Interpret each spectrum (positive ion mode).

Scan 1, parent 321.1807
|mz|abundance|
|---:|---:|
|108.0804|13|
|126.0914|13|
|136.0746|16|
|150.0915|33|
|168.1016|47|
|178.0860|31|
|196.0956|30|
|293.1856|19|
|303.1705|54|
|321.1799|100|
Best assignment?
Ion C17H25N2O4+, likely [M+H]+ of C17H24N2O4; structure open. RT = 226 s.
Annotated peaks: 321.1799: C17H25N2O4+ precursor | 303.1705: C17H23N2O3+ (H2O lost) | 293.1856: C16H25N2O3+ (CO lost) | 196.0956: C10H14NO3+ | 178.0860: C10H12NO2+ | 168.1016: C9H14NO2+ | 150.0915: C9H12NO+ | 136.0746: C8H10NO+ | 126.0914: C7H12NO+ | 108.0804: C7H10N+

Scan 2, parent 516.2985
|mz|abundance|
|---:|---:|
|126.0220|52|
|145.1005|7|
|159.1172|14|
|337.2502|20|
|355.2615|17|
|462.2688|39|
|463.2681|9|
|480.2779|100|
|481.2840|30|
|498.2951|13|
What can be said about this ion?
taurohyocholic acid, CC(CCC(=O)NCCS(=O)(=O)O)C1CCC2C3C(O)C(O)C4CC(O)CCC4(C)C3CCC12C or a close isomer (C26H45NO7S, [M+H]+). RT = 241 s.
Annotated peaks: 480.2779: C26H42NO5S+ (2 H2O lost) | 355.2615: C24H35O2+ | 159.1172: C12H15+ | 145.1005: C11H13+ | 126.0220: C2H8NO3S+
Ranked candidates for C26H45NO7S [M+H]+: 27% taurohyocholic acid, CC(CCC(=O)NCCS(=O)(=O)O)C1CCC2C3C(O)C(O)C4CC(O)CCC4(C)C3CCC12C | 7% CC(CCC(=O)NCCS(=O)(=O)O)C1CCC2C3CC(O)C4CC(O)CCC4(C)C3CC(O)C12C | 5% CC(CCC(=O)NCCS(=O)(=O)O)C1CCC2C3(O)CCC4CC(O)CCC4(C)C3CC(O)C12C | 61% other

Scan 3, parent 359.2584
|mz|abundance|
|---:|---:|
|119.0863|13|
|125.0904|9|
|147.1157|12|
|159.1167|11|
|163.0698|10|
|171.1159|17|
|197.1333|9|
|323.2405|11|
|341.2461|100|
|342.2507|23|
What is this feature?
The ion is C23H35O3+. RT = 258 s.
Annotated peaks: 341.2461: C23H33O2+ (H2O lost) | 171.1159: C13H15+ | 159.1167: C12H15+ | 147.1157: C11H15+

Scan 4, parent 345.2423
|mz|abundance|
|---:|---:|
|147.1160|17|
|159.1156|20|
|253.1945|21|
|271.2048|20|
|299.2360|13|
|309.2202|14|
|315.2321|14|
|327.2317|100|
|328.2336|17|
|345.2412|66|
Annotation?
The ion is C22H33O3+. RT = 262 s.
Annotated peaks: 345.2412: C22H33O3+ precursor | 327.2317: C22H31O2+ (H2O lost) | 315.2321: C21H31O2+ (CH2O lost) | 309.2202: C22H29O+ (2 H2O lost) | 299.2360: C21H31O+ (CH2O2 lost) | 271.2048: C19H27O+ (C3H6O2 lost) | 253.1945: C19H25+ (C3H8O3 lost) | 159.1156: C12H15+ | 147.1160: C11H15+

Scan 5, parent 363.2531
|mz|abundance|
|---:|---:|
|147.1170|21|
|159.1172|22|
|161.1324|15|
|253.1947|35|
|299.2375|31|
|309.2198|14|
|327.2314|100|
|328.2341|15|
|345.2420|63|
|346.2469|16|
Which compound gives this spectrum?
The ion is C22H35O4+. Class: Steroids and steroid derivatives. RT = 262 s.
Annotated peaks: 345.2420: C22H33O3+ (H2O lost) | 327.2314: C22H31O2+ (2 H2O lost) | 309.2198: C22H29O+ (3 H2O lost) | 299.2375: C21H31O+ (CH2O2 + H2O lost) | 253.1947: C19H25+ | 161.1324: C12H17+ | 159.1172: C12H15+ | 147.1170: C11H15+

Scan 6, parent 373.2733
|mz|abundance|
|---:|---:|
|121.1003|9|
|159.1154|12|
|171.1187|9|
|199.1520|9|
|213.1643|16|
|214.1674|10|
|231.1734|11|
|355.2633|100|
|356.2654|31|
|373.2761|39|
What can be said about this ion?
The ion is C24H37O3+. RT = 262 s.
Annotated peaks: 373.2761: C24H37O3+ precursor | 355.2633: C24H35O2+ (H2O lost) | 231.1734: C16H23O+ | 213.1643: C16H21+ | 121.1003: C9H13+

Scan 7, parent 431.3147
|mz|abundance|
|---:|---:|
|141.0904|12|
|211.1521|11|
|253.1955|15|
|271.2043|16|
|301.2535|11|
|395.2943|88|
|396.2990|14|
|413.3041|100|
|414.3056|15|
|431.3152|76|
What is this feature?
The ion is C27H43O4+. RT = 266 s.
Annotated peaks: 431.3152: C27H43O4+ precursor | 413.3041: C27H41O3+ (H2O lost) | 395.2943: C27H39O2+ (2 H2O lost) | 271.2043: C19H27O+ | 253.1955: C19H25+ | 141.0904: C8H13O2+

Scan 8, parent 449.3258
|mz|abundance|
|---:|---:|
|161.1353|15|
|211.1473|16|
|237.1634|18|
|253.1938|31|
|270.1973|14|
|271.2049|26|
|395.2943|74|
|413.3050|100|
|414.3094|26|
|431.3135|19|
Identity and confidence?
The ion is C27H45O5+. RT = 267 s.
Annotated peaks: 431.3135: C27H43O4+ (H2O lost) | 413.3050: C27H41O3+ (2 H2O lost) | 395.2943: C27H39O2+ (3 H2O lost) | 271.2049: C19H27O+ | 270.1973: C19H26O+• | 237.1634: C18H21+ | 211.1473: C16H19+
Ranked candidates for C27H46O6 [M+H-H2O]+: 10% CC(CCCC(C)C1C(O)CC2C3C(O)CC4CC(O)CCC4(C)C3CC(O)C21C)C(=O)O | 90% other

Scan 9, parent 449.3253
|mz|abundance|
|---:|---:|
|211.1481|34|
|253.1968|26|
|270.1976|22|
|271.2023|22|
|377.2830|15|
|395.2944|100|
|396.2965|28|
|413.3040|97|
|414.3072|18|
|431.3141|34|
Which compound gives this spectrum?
The ion is C27H45O5+. RT = 269 s.
Annotated peaks: 431.3141: C27H43O4+ (H2O lost) | 413.3040: C27H41O3+ (2 H2O lost) | 395.2944: C27H39O2+ (3 H2O lost) | 377.2830: C27H37O+ (H8O4 lost) | 270.1976: C19H26O+• | 211.1481: C16H19+
Ranked candidates for C27H46O6 [M+H-H2O]+: 10% CC(CCCC(C)C1C(O)CC2C3C(O)CC4CC(O)CCC4(C)C3CC(O)C21C)C(=O)O | 90% other

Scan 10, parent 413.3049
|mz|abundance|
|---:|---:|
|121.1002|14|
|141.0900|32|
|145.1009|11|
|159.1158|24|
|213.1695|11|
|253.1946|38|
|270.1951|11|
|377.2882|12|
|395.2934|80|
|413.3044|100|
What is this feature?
The ion is C27H41O3+. Class: Steroids and steroid derivatives. RT = 270 s.
Annotated peaks: 413.3044: C27H41O3+ precursor | 395.2934: C27H39O2+ (H2O lost) | 253.1946: C19H25+ | 159.1158: C12H15+ | 145.1009: C11H13+ | 141.0900: C8H13O2+ | 121.1002: C9H13+

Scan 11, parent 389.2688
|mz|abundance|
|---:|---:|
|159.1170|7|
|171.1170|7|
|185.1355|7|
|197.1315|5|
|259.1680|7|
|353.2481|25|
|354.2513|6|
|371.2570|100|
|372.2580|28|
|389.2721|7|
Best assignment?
The ion is C24H37O4+. RT = 278 s.
Annotated peaks: 389.2721: C24H37O4+ precursor | 371.2570: C24H35O3+ (H2O lost) | 353.2481: C24H33O2+ (2 H2O lost) | 259.1680: C17H23O2+ | 197.1315: C15H17+ | 171.1170: C13H15+ | 159.1170: C12H15+
Ranked candidates: 4% 3beta-Hydroxy-11-oxo-5beta-chol-8-en-24-oic Acid, CC(CCC(=O)O)C1CCC2C3=C(C(=O)CC21C)C1(C)CCC(O)CC1CC3 as [M+H]+ | 4% 3,12-Diketocholanic acid, CC(CCC(=O)O)C1CCC2C3CCC4CC(=O)CCC4(C)C3CC(=O)C12C as [M+H]+ | 3% 3beta,7alpha,12alpha-Trihydroxychol-5-en-24-oic Acid, CC(CCC(=O)O)C1CCC2C3C(O)C=C4CC(O)CCC4(C)C3CC(O)C12C as [M+H-H2O]+ | 89% other

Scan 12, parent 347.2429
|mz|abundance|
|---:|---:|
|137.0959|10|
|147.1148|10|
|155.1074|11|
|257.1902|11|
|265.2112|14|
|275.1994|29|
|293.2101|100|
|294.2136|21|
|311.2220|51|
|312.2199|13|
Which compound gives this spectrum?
Ion C18H35O6+, likely [M+H]+ of C18H34O6; structure open. RT = 278 s.
Annotated peaks: 311.2220: C18H31O4+ (2 H2O lost) | 293.2101: C18H29O3+ (3 H2O lost) | 275.1994: C18H27O2+ (H8O4 lost) | 257.1902: C18H25O+ (H10O5 lost) | 155.1074: C9H15O2+ | 137.0959: C9H13O+
Ranked candidates for C18H34O6 [M+H]+: 38% Phloionic acid, O=C(O)CCCCCCCC(O)C(O)CCCCCCCC(=O)O | 62% other

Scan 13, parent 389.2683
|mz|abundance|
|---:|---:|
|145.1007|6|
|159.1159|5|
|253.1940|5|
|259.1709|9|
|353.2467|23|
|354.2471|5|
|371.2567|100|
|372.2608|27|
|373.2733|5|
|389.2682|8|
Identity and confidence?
The ion is C24H37O4+. RT = 279 s.
Annotated peaks: 389.2682: C24H37O4+ precursor | 371.2567: C24H35O3+ (H2O lost) | 353.2467: C24H33O2+ (2 H2O lost) | 253.1940: C19H25+ | 159.1159: C12H15+ | 145.1007: C11H13+
Ranked candidates: 4% 3beta-Hydroxy-11-oxo-5beta-chol-8-en-24-oic Acid, CC(CCC(=O)O)C1CCC2C3=C(C(=O)CC21C)C1(C)CCC(O)CC1CC3 as [M+H]+ | 4% 3,12-Diketocholanic acid, CC(CCC(=O)O)C1CCC2C3CCC4CC(=O)CCC4(C)C3CC(=O)C12C as [M+H]+ | 3% 3beta,7alpha,12alpha-Trihydroxychol-5-en-24-oic Acid, CC(CCC(=O)O)C1CCC2C3C(O)C=C4CC(O)CCC4(C)C3CC(O)C12C as [M+H-H2O]+ | 89% other

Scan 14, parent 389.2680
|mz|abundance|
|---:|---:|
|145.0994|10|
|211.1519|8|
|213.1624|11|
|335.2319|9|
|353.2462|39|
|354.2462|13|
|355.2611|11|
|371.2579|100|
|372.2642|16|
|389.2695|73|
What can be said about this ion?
The ion is C24H37O4+. RT = 281 s.
Annotated peaks: 389.2695: C24H37O4+ precursor | 371.2579: C24H35O3+ (H2O lost) | 353.2462: C24H33O2+ (2 H2O lost)
Ranked candidates: 4% 3beta-Hydroxy-11-oxo-5beta-chol-8-en-24-oic Acid, CC(CCC(=O)O)C1CCC2C3=C(C(=O)CC21C)C1(C)CCC(O)CC1CC3 as [M+H]+ | 4% 3,12-Diketocholanic acid, CC(CCC(=O)O)C1CCC2C3CCC4CC(=O)CCC4(C)C3CC(=O)C12C as [M+H]+ | 3% 3beta,7alpha,12alpha-Trihydroxychol-5-en-24-oic Acid, CC(CCC(=O)O)C1CCC2C3C(O)C=C4CC(O)CCC4(C)C3CC(O)C12C as [M+H-H2O]+ | 89% other

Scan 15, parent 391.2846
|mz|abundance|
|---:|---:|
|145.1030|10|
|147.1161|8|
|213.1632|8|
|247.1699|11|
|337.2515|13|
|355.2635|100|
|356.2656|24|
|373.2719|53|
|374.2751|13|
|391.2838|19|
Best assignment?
The ion is C24H39O4+. RT = 287 s.
Annotated peaks: 391.2838: C24H39O4+ precursor | 373.2719: C24H37O3+ (H2O lost) | 355.2635: C24H35O2+ (2 H2O lost) | 337.2515: C24H33O+ (3 H2O lost) | 213.1632: C16H21+ | 147.1161: C11H15+

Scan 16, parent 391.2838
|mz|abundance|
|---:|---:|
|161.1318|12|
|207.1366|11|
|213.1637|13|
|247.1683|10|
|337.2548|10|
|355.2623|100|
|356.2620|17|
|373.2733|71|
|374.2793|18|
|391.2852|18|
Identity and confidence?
The ion is C24H39O4+. Class: Steroids and steroid derivatives. RT = 288 s.
Annotated peaks: 391.2852: C24H39O4+ precursor | 373.2733: C24H37O3+ (H2O lost) | 355.2623: C24H35O2+ (2 H2O lost) | 247.1683: C16H23O2+ | 213.1637: C16H21+ | 207.1366: C13H19O2+ | 161.1318: C12H17+

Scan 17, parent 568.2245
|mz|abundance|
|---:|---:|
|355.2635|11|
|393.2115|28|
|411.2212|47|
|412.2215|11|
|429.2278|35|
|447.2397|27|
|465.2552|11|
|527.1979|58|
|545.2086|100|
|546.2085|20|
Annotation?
Unassigned. RT = 289 s

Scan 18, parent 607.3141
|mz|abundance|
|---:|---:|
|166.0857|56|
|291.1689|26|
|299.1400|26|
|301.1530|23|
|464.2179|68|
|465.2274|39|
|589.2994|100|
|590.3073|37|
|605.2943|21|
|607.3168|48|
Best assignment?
Ion C33H43N4O7+, likely [M+H]+ of C33H42N4O7; structure open. Class: Tetrapyrroles and derivatives. RT = 291 s.
Annotated peaks: 607.3168: C33H43N4O7+ precursor | 590.3073: C33H42N4O6+• | 589.2994: C33H41N4O6+ (H2O lost) | 465.2274: C28H33O6+ | 464.2179: C26H30N3O5+ | 301.1530: C17H21N2O3+ | 291.1689: C16H23N2O3+ | 166.0857: C9H12NO2+

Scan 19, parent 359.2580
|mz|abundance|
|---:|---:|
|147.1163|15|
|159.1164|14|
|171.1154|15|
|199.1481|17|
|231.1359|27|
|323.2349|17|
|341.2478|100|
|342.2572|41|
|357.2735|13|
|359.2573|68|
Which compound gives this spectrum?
The ion is C23H35O3+. RT = 302 s.
Annotated peaks: 359.2573: C23H35O3+ precursor | 341.2478: C23H33O2+ (H2O lost) | 199.1481: C15H19+ | 159.1164: C12H15+ | 147.1163: C11H15+

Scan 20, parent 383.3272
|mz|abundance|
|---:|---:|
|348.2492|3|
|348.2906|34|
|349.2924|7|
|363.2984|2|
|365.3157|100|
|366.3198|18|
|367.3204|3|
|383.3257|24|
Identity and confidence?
Ion C22H43N2O3+, likely [M+H]+ of C22H42N2O3; structure open. RT = 306 s.
Annotated peaks: 383.3257: C22H43N2O3+ precursor | 365.3157: C22H41N2O2+ (H2O lost)

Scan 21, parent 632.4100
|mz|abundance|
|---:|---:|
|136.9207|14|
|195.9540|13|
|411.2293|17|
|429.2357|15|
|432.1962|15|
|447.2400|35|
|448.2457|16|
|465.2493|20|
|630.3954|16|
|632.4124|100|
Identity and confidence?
Unassigned. RT = 314 s

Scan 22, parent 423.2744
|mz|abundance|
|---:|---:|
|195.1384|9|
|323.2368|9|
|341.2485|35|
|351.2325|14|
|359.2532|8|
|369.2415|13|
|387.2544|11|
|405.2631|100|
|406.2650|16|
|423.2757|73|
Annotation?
Ion C24H39O6+, likely [M+H]+ of C24H38O6; structure open. RT = 325 s.
Annotated peaks: 423.2757: C24H39O6+ precursor | 405.2631: C24H37O5+ (H2O lost) | 369.2415: C24H33O3+ (3 H2O lost) | 351.2325: C24H31O2+ (H8O4 lost) | 323.2368: C23H31O+ | 195.1384: C12H19O2+

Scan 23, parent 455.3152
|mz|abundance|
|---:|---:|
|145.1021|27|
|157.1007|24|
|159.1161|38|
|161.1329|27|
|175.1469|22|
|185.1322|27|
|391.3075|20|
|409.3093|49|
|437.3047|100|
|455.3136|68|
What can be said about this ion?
The ion is C29H43O4+. This ion alone may not settle the call. RT = 328 s.
Annotated peaks: 455.3136: C29H43O4+ precursor | 437.3047: C29H41O3+ (H2O lost) | 409.3093: C28H41O2+ (CH2O2 lost) | 185.1322: C14H17+ | 175.1469: C13H19+ | 161.1329: C12H17+ | 159.1161: C12H15+ | 157.1007: C12H13+

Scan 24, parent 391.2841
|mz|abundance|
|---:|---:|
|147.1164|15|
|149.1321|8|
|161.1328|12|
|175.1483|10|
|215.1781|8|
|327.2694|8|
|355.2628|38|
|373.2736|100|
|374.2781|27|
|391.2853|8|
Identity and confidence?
The ion is C24H39O4+. RT = 334 s.
Annotated peaks: 391.2853: C24H39O4+ precursor | 373.2736: C24H37O3+ (H2O lost) | 355.2628: C24H35O2+ (2 H2O lost) | 215.1781: C16H23+ | 175.1483: C13H19+ | 161.1328: C12H17+ | 149.1321: C11H17+ | 147.1164: C11H15+

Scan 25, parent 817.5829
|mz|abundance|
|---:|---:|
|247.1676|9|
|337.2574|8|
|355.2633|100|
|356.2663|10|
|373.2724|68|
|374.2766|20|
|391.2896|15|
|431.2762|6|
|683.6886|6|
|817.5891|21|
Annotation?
The ion is C48H81O10+. RT = 336 s.
Annotated peaks: 817.5891: C48H81O10+ precursor | 373.2724: C24H37O3+ | 355.2633: C24H35O2+ | 337.2574: C17H37O6+
Ranked candidates for C24H40O5 [2M+H]+: 30% cholic acid, CC(CCC(=O)O)C1CCC2C3C(O)CC4CC(O)CCC4(C)C3CC(O)C12C | 70% other

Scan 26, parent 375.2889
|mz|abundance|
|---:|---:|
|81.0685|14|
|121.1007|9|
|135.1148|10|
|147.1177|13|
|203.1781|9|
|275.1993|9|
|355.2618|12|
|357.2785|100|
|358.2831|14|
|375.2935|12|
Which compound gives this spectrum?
The ion is C24H39O3+. RT = 347 s.
Annotated peaks: 357.2785: C24H37O2+ (H2O lost) | 275.1993: C18H27O2+ | 203.1781: C15H23+ | 121.1007: C9H13+

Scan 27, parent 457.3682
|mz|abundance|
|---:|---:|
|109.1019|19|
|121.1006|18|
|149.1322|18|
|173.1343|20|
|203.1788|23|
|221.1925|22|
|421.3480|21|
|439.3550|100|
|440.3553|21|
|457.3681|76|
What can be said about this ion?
The ion is C30H49O3+. RT = 360 s.
Annotated peaks: 457.3681: C30H49O3+ precursor | 439.3550: C30H47O2+ (H2O lost) | 203.1788: C15H23+ | 149.1322: C11H17+ | 121.1006: C9H13+ | 109.1019: C8H13+

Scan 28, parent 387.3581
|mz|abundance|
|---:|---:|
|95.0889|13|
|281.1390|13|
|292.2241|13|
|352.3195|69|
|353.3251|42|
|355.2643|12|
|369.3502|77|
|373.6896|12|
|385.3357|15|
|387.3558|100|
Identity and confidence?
No confident match or formula. RT = 360 s

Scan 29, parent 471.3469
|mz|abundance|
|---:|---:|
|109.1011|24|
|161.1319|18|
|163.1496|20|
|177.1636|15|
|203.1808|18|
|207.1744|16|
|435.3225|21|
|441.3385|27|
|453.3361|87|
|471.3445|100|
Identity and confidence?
The ion is C30H47O4+. RT = 361 s.
Annotated peaks: 471.3445: C30H47O4+ precursor | 453.3361: C30H45O3+ (H2O lost) | 207.1744: C14H23O+ | 177.1636: C13H21+ | 161.1319: C12H17+ | 109.1011: C8H13+

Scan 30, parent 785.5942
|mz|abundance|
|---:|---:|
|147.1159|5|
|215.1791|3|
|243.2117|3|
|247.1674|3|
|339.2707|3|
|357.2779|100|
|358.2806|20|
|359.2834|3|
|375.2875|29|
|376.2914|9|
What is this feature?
[2M+H]+ of Deoxycholic acid (C24H40O4); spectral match. CC(CCC(=O)O)C1CCC2C3CCC4CC(O)CCC4(C)C3CC(O)C12C Could also be Isodeoxycholic acid (CC(CCC(=O)O)C1CCC2C3C(O)CC4CCCCC4(C)C3CC(O)C12C). RT = 365 s.
Annotated peaks: 375.2875: C24H39O3+ | 357.2779: C24H37O2+ | 215.1791: C16H23+ | 147.1159: C11H15+

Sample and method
Source: Mus musculus
MS platform: Bruker impact HD (Q-TOF)
Time: embryonic day 15.5
Project: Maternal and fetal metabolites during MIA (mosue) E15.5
Tags: pregnancy, microbiome, fetomaternal, E15.5
